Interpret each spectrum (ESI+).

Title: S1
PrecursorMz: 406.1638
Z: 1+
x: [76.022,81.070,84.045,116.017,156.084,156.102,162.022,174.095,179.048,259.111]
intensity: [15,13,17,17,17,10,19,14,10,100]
Likely formula C16H27N3O7S ([M+H]+, ion C16H28N3O7S+). Class: Carboxylic acids and derivatives. Confidence 0.93. Collision energy 27.5.
Possible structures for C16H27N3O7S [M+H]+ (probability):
- CCCC(CC=O)SCC(NC(=O)CCC(N)C(=O)O)C(=O)NCC(=O)O: 0.30
- none of these: 0.70
Assigned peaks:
- 76.022 = C2H6NS+
- 81.070 = C6H9+
- 84.045 = C4H6NO+
- 116.017 = C4H6NOS+
- 156.084 = C8H14NS+
- 156.102 = C8H14NO2+
- 162.022 = C5H8NO3S+
- 174.095 = C8H16NOS+
- 259.111 = C11H19N2O3S+

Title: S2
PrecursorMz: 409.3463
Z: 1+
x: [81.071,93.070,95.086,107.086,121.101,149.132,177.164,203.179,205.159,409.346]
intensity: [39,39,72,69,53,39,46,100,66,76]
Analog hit: Katonic acid | CC1(C(=O)O)CCC2(C)CCC3(C)C(=CCC4C5(C)CCC(O)C(C)(C)C5CCC43C)C2C1 | [M+H-H2O]+ | delta -30.0106 | -CH2O. That gives C29H45O+. Collision energy 27.5.
Assigned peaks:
- 81.071 = C6H9+
- 93.070 = C7H9+
- 95.086 = C7H11+
- 107.086 = C8H11+
- 121.101 = C9H13+
- 149.132 = C11H17+
- 177.164 = C13H21+
- 203.179 = C15H23+
- 205.159 = C14H21O+
- 409.346 = precursor

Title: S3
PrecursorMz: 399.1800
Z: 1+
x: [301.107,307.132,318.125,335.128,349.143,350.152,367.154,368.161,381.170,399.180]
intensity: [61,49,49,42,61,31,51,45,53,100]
The ion is C23H27O6+. Confidence 1.00. Collision energy 27.5.
Possible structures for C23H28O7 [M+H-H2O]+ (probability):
- Gomisin A, COc1cc2c(c(OC)c1OC)-c1c(cc3c(c1OC)OCO3)CC(C)C(C)(O)C2: 0.15
- Gomisin O, COc1cc2c(c(OC)c1OC)-c1c(cc3c(c1OC)OCO3)CC(C)C(C)C2O: 0.03
- none of these: 0.82
Assigned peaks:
- 301.107 = C17H17O5+ (loss of C6H10O)
- 318.125 = C21H18O3+•
- 335.128 = C21H19O4+ (loss of C2H8O2)
- 349.143 = C22H21O4+ (loss of CH6O2)
- 350.152 = C22H22O4+•
- 367.154 = C22H23O5+ (loss of CH4O)
- 368.161 = C22H24O5+•
- 381.170 = C23H25O5+ (loss of H2O)
- 399.180 = precursor

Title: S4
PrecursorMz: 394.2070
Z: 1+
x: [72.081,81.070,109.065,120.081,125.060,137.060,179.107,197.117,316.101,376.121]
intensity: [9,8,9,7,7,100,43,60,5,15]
Likely formula C17H28O9 ([M+NH4]+, ion C17H32NO9+). Confidence 0.94. Collision energy 27.5.
Assigned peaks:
- 81.070 = C6H9+
- 109.065 = C7H9O+
- 125.060 = C7H9O2+
- 137.060 = C8H9O2+
- 179.107 = C11H15O2+
- 197.117 = C11H17O3+

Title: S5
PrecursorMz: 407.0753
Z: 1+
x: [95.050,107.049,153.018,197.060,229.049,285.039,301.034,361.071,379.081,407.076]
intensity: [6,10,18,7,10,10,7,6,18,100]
Best ion formula, uncertain: C22H15O8+. Confidence 0.85. Collision energy 27.5.
Assigned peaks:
- 95.050 = C6H7O+
- 107.049 = C7H7O+
- 153.018 = C7H5O4+
- 197.060 = C13H9O2+
- 229.049 = C13H9O4+
- 285.039 = C15H9O6+
- 301.034 = C15H9O7+
- 361.071 = C21H13O6+ (loss of CH2O2)
- 379.081 = C21H15O7+ (loss of CO)
- 407.076 = precursor

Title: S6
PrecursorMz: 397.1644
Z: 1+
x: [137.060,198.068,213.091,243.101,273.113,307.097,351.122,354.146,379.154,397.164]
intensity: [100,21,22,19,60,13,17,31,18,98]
The ion is C23H25O6+. Confidence 0.98. Collision energy 27.5.
Assigned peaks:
- 137.060 = C8H9O2+
- 198.068 = C13H10O2+•
- 213.091 = C14H13O2+
- 243.101 = C15H15O3+
- 273.113 = C16H17O4+
- 307.097 = C19H15O4+ (loss of C4H10O2)
- 351.122 = C21H19O5+ (loss of C2H6O)
- 354.146 = C21H22O5+•
- 379.154 = C23H23O5+ (loss of H2O)
- 397.164 = precursor

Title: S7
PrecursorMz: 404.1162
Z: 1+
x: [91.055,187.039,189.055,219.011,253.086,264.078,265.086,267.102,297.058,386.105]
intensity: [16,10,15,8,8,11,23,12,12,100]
Ion C20H22NO6S+; neutral C20H21NO6S, RDBE 11; structure open. Collision energy 27.5.
Assigned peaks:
- 91.055 = C7H7+
- 187.039 = C11H7O3+
- 189.055 = C11H9O3+
- 219.011 = C11H7O3S+
- 253.086 = C16H13O3+
- 264.078 = C17H12O3+•
- 265.086 = C17H13O3+
- 267.102 = C17H15O3+
- 297.058 = C17H13O3S+
- 386.105 = C20H20NO5S+ (loss of H2O)

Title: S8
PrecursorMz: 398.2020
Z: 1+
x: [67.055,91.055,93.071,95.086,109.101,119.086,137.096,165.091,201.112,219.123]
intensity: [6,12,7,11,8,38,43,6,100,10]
The ion is C16H32NO10+. Class: Fatty Acyls. Confidence 1.00. Collision energy 27.5.
Assigned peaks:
- 67.055 = C5H7+
- 91.055 = C7H7+
- 93.071 = C7H9+
- 95.086 = C7H11+
- 109.101 = C8H13+
- 119.086 = C9H11+
- 137.096 = C9H13O+
- 165.091 = C10H13O2+
- 201.112 = C10H17O4+
- 219.123 = C10H19O5+

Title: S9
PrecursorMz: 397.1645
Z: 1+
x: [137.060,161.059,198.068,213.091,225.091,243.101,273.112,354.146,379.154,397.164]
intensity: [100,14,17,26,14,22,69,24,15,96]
The ion is C23H25O6+. Confidence 0.98. Collision energy 27.5.
Assigned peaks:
- 137.060 = C8H9O2+
- 161.059 = C10H9O2+
- 198.068 = C13H10O2+•
- 213.091 = C14H13O2+
- 225.091 = C15H13O2+
- 243.101 = C15H15O3+
- 273.112 = C16H17O4+
- 354.146 = C21H22O5+•
- 379.154 = C23H23O5+ (loss of H2O)
- 397.164 = precursor

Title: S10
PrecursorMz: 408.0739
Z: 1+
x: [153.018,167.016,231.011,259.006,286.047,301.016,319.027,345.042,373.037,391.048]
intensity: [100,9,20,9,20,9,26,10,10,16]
The ion is C18H18NO8S+. Confidence 0.95. Collision energy 27.5.
Assigned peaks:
- 153.018 = C7H5O4+
- 167.016 = C8H7O2S+
- 231.011 = C12H7O3S+
- 259.006 = C13H7O4S+
- 286.047 = C15H10O6+•
- 301.016 = C15H9O5S+
- 319.027 = C15H11O6S+ (loss of C3H7NO2)
- 345.042 = C17H13O6S+ (loss of CH5NO2)
- 373.037 = C18H13O7S+ (loss of H2O + NH3)
- 391.048 = C18H15O8S+ (loss of NH3)

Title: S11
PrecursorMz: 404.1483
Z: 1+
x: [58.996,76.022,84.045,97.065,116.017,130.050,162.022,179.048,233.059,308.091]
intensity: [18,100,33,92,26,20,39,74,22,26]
Likely formula C16H25N3O7S ([M+H]+, ion C16H26N3O7S+). Class: Carboxylic acids and derivatives. Confidence 0.94. Collision energy 27.5.
Assigned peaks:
- 58.996 = C2H3S+
- 76.022 = C2H6NS+
- 84.045 = C4H6NO+
- 97.065 = C6H9O+
- 116.017 = C4H6NOS+
- 130.050 = C5H8NO3+
- 162.022 = C5H8NO3S+
- 233.059 = C8H13N2O4S+
- 308.091 = C10H18N3O6S+ (loss of C6H8O)

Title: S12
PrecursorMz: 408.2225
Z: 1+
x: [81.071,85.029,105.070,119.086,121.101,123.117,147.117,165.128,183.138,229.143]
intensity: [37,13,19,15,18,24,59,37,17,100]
Likely formula C18H30O9 ([M+NH4]+, ion C18H34NO9+). Confidence 0.99. Collision energy 27.5.
Assigned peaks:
- 81.071 = C6H9+
- 85.029 = C4H5O2+
- 105.070 = C8H9+
- 119.086 = C9H11+
- 121.101 = C9H13+
- 123.117 = C9H15+
- 147.117 = C11H15+
- 165.128 = C11H17O+
- 183.138 = C11H19O2+
- 229.143 = C12H21O4+

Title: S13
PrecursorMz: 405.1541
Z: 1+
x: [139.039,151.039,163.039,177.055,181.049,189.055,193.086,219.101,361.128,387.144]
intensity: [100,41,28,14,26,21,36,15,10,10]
Likely formula C21H24O8 ([M+H]+, ion C21H25O8+). Confidence 0.82. Collision energy 27.5.
Assigned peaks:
- 139.039 = C7H7O3+
- 151.039 = C8H7O3+
- 163.039 = C9H7O3+
- 177.055 = C10H9O3+
- 181.049 = C9H9O4+
- 189.055 = C11H9O3+
- 193.086 = C11H13O3+
- 219.101 = C13H15O3+
- 361.128 = C19H21O7+ (loss of C2H4O)
- 387.144 = C21H23O7+ (loss of H2O)

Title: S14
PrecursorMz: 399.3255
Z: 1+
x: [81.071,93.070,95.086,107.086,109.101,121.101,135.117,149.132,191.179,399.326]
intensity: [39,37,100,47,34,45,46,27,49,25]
The ion is C27H43O2+. Class: Steroids and steroid derivatives. Confidence 0.99. Collision energy 27.5.
Possible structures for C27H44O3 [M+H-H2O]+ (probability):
- 3-Epicabraleahydroxylactone, CC1(C2CCC3(C)C2CCC2C4(C)CCC(O)C(C)(C)C4CCC23C)CCC(=O)O1: 0.19
- none of these: 0.81
Assigned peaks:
- 81.071 = C6H9+
- 93.070 = C7H9+
- 95.086 = C7H11+
- 107.086 = C8H11+
- 109.101 = C8H13+
- 121.101 = C9H13+
- 135.117 = C10H15+
- 149.132 = C11H17+
- 191.179 = C14H23+
- 399.326 = precursor

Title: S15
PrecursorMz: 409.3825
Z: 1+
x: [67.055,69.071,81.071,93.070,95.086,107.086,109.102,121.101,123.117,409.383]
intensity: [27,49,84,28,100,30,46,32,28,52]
The ion is C30H49+. Confidence 1.00. Collision energy 27.5.
Assigned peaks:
- 67.055 = C5H7+
- 69.071 = C5H9+
- 81.071 = C6H9+
- 93.070 = C7H9+
- 95.086 = C7H11+
- 107.086 = C8H11+
- 109.102 = C8H13+
- 121.101 = C9H13+
- 123.117 = C9H15+
- 409.383 = precursor

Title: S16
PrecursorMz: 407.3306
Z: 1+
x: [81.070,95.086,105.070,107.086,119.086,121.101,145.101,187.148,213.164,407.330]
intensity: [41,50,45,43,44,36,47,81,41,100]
The ion is C29H43O+. Class: Prenol lipids. Confidence 0.95. Collision energy 27.5.
Assigned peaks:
- 81.070 = C6H9+
- 95.086 = C7H11+
- 105.070 = C8H9+
- 107.086 = C8H11+
- 119.086 = C9H11+
- 121.101 = C9H13+
- 145.101 = C11H13+
- 187.148 = C14H19+
- 213.164 = C16H21+
- 407.330 = precursor

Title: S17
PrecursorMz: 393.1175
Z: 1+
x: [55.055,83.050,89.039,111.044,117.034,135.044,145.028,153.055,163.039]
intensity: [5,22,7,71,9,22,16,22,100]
Likely formula C19H20O9 ([M+H]+, ion C19H21O9+). Confidence 0.72. Collision energy 27.5.
Assigned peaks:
- 55.055 = C4H7+
- 83.050 = C5H7O+
- 89.039 = C7H5+
- 111.044 = C6H7O2+
- 117.034 = C8H5O+
- 135.044 = C8H7O2+
- 145.028 = C9H5O2+
- 153.055 = C8H9O3+
- 163.039 = C9H7O3+

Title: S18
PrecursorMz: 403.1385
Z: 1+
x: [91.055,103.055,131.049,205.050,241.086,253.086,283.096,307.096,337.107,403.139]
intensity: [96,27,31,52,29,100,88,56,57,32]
Likely formula C21H22O8 ([M+H]+, ion C21H23O8+). Confidence 0.97. Collision energy 27.5.
Assigned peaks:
- 91.055 = C7H7+
- 103.055 = C8H7+
- 131.049 = C9H7O+
- 205.050 = C11H9O4+
- 241.086 = C15H13O3+
- 253.086 = C16H13O3+
- 283.096 = C17H15O4+
- 307.096 = C19H15O4+ (loss of C2H8O4)
- 337.107 = C20H17O5+ (loss of CH6O3)
- 403.139 = precursor

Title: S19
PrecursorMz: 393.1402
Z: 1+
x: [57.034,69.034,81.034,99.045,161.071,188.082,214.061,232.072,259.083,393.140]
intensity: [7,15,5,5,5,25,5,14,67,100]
Likely formula C17H20N4O7 ([M+H]+, ion C17H21N4O7+). Class: Pteridines and derivatives. Confidence 0.97. Collision energy 27.5.
Possible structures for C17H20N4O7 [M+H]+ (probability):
- Cc1cc2c(nc3c(=O)[nH]c(=O)nc-3n2CC(O)C(O)C(O)CO)c(O)c1C (in silico): 0.12
- COc1cc2c(cc1C)nc1c(=O)[nH]c(=O)nc-1n2CC(O)C(O)C(O)CO: 0.05
- Cc1cc2nc3c(=O)[nH]c(=O)nc-3n(CC(O)C(O)C(O)CO)c2cc1CO: 0.04
- Cc1cc2nc3c(=O)[nH]c(=O)nc-3n(CC(O)C(O)C(O)CO)c2c(O)c1C (in silico): 0.04
- none of these: 0.75
Assigned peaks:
- 57.034 = C3H5O+
- 69.034 = C4H5O+
- 81.034 = C5H5O+
- 99.045 = C5H7O2+
- 161.071 = C9H9N2O+
- 188.082 = C10H10N3O+
- 214.061 = C11H8N3O2+
- 232.072 = C11H10N3O3+
- 259.083 = C12H11N4O3+
- 393.140 = precursor

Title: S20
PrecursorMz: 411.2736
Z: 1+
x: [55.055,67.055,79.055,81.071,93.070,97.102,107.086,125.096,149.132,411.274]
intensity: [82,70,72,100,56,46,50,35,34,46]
The ion is C23H39O6+. Class: Fatty Acyls. Confidence 0.98. Collision energy 27.5.
Assigned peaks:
- 55.055 = C4H7+
- 67.055 = C5H7+
- 79.055 = C6H7+
- 81.071 = C6H9+
- 93.070 = C7H9+
- 97.102 = C7H13+
- 107.086 = C8H11+
- 125.096 = C8H13O+
- 149.132 = C11H17+
- 411.274 = precursor

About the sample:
Source given for the study: Morella rubra
Instrument: Q Exactive
Study: Reference metabolome of Morella rubra, several tissues, redundant spectra removed
